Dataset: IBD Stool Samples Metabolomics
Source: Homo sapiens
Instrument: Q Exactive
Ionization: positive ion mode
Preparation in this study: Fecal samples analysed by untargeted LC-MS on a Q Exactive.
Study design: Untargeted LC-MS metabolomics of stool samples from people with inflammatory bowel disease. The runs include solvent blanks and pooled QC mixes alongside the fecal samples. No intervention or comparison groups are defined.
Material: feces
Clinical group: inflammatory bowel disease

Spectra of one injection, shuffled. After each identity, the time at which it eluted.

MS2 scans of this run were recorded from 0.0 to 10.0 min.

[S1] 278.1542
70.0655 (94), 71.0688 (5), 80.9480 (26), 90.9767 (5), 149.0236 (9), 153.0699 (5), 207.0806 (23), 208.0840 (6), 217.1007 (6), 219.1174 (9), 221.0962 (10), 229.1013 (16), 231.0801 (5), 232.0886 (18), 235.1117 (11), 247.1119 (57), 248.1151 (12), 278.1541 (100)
C19H20NO+; most likely C19H19NO as [M+H]+. No structure assigned. Class: Dibenzocycloheptenes. It comes off at 3.3 min.
Ranked candidates for C19H19NO [M+H]+: CNCCC=C1c2ccccc2C=Cc2c(O)cccc21: 10% | CNCCC=C1c2ccccc2C=Cc2ccc(O)cc21 (in silico): 3% | other: 87%
Assigned peaks: 70.0655: C4H8N+ | 153.0699: C12H9+ loss of C7H11NO | 207.0806: C15H11O+ loss of C4H9N | 217.1007: C17H13+ loss of C2H7NO | 219.1174: C17H15+ loss of C2H5NO | 221.0962: C16H13O+ loss of C3H7N | 229.1013: C18H13+ loss of CH7NO | 232.0886: C17H12O+• | 235.1117: C17H15O+ loss of C2H5N | 247.1119: C18H15O+ loss of CH5N | 278.1541: C19H20NO+ (precursor)

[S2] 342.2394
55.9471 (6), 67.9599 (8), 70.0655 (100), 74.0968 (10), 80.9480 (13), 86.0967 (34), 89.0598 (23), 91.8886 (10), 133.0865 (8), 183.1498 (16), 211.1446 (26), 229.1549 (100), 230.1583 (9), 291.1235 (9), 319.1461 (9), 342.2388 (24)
Tentative: diprotin A (C17H31N3O4, [M+H]+), CCC(C)C(N)C(=O)N1CCCC1C(=O)NC(C(=O)O)C(C)CC, or a close isomer. It comes off at 2.6 min.
Assigned peaks: 70.0655: C4H8N+ | 86.0967: C5H12N+ | 183.1498: C10H19N2O+ loss of C7H13NO3 | 211.1446: C11H19N2O2+ loss of C6H13NO2 | 229.1549: C11H21N2O3+ loss of C6H11NO | 342.2388: C17H32N3O4+ (precursor)

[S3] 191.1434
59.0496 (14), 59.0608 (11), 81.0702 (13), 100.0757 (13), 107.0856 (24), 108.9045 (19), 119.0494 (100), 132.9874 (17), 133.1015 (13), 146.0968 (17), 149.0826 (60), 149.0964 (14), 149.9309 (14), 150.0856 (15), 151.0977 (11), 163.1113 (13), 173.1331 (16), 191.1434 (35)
Ion formula C13H19O+; adduct and structure open. It comes off at 6.9 min.
Assigned peaks: 59.0496: C3H7O+ loss of C10H12 | 81.0702: C6H9+ loss of C7H10O | 107.0856: C8H11+ loss of C5H8O | 119.0494: C8H7O+ loss of C5H12 | 133.1015: C10H13+ loss of C3H6O | 149.0964: C10H13O+ loss of C3H6 | 163.1113: C11H15O+ loss of C2H4 | 173.1331: C13H17+ loss of H2O | 191.1434: C13H19O+ (precursor)

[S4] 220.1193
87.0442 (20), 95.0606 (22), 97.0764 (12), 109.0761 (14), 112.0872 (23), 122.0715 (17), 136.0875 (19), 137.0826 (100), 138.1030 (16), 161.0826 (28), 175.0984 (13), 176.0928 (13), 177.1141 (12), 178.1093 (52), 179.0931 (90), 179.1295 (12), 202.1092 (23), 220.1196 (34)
Ion formula probably C10H14N5O+. It comes off at 7.6 min.
Assigned peaks: 95.0606: C5H7N2+ loss of C5H7N3O | 97.0764: C5H9N2+ loss of C5H5N3O | 109.0761: C6H9N2+ loss of C4H5N3O | 112.0872: C5H10N3+ loss of C5H4N2O | 122.0715: C6H8N3+ loss of C4H6N2O | 136.0875: C7H10N3+ loss of C3H4N2O | 137.0826: C6H9N4+ loss of C4H5NO | 138.1030: C7H12N3+ loss of C3H2N2O | 161.0826: C8H9N4+ loss of C2H5NO | 175.0984: C9H11N4+ loss of CH3NO | 176.0928: C8H10N5+ loss of C2H4O | 178.1093: C8H12N5+ loss of C2H2O | 179.0931: C8H11N4O+ loss of C2H3N | 202.1092: C10H12N5+ loss of H2O | 220.1196: C10H14N5O+ (precursor)

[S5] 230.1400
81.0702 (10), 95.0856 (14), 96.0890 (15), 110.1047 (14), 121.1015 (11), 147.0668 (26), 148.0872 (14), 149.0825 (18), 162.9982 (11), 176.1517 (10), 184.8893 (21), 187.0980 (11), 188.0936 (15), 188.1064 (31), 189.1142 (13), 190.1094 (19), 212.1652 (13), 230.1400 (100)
Ion formula C12H16N5+; adduct and structure open. This ion alone may not settle the call. It comes off at 7.4 min.
Assigned peaks: 81.0702: C6H9+ loss of C6H7N5 | 95.0856: C7H11+ loss of C5H5N5 | 121.1015: C9H13+ loss of C3H3N5 | 147.0668: C7H7N4+ loss of C5H9N | 148.0872: C8H10N3+ loss of C4H6N2 | 149.0825: C7H9N4+ loss of C5H7N | 187.0980: C10H11N4+ loss of C2H5N | 188.0936: C9H10N5+ loss of C3H6 | 188.1064: C10H12N4+• | 189.1142: C10H13N4+ loss of C2H3N | 190.1094: C9H12N5+ loss of C3H4 | 230.1400: C12H16N5+ (precursor)

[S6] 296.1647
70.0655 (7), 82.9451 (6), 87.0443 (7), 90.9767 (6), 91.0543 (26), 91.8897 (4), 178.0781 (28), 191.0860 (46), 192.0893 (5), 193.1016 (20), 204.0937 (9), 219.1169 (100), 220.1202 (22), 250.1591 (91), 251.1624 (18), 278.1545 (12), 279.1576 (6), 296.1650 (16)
C19H22NO2+; most likely C19H21NO2 as [M+H]+. No structure assigned. It comes off at 2.9 min.
Ranked candidates for C19H21NO2 [M+H]+: CNCCCC1(C(=O)O)c2ccccc2Cc2ccccc21 (in silico): 8% | CNCCCC12OC(c3ccccc31)C(O)c1ccccc12: 6% | other: 86%
Assigned peaks: 70.0655: C4H8N+ | 87.0443: C4H7O2+ | 91.0543: C7H7+ | 178.0781: C14H10+• | 191.0860: C15H11+ loss of C4H11NO2 | 193.1016: C15H13+ loss of C4H9NO2 | 219.1169: C17H15+ loss of C2H7NO2 | 250.1591: C18H20N+ loss of CH2O2 | 278.1545: C19H20NO+ loss of H2O | 296.1650: C19H22NO2+ (precursor)

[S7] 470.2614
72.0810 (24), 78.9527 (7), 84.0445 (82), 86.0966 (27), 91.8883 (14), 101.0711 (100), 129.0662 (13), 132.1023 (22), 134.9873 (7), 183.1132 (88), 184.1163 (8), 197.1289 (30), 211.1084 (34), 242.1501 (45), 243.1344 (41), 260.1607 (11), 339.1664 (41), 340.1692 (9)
C21H36N5O7+; most likely C21H35N5O7 as [M+H]+. No structure assigned. It comes off at 2.8 min.
Assigned peaks: 72.0810: C4H10N+ | 84.0445: C4H6NO+ | 86.0966: C5H12N+ | 101.0711: C4H9N2O+ | 129.0662: C5H9N2O2+ | 132.1023: C6H14NO2+ | 183.1132: C9H15N2O2+ | 197.1289: C10H17N2O2+ | 211.1084: C10H15N2O3+ | 242.1501: C11H20N3O3+ | 243.1344: C11H19N2O4+ | 260.1607: C11H22N3O4+ | 339.1664: C15H23N4O5+ loss of C6H13NO2
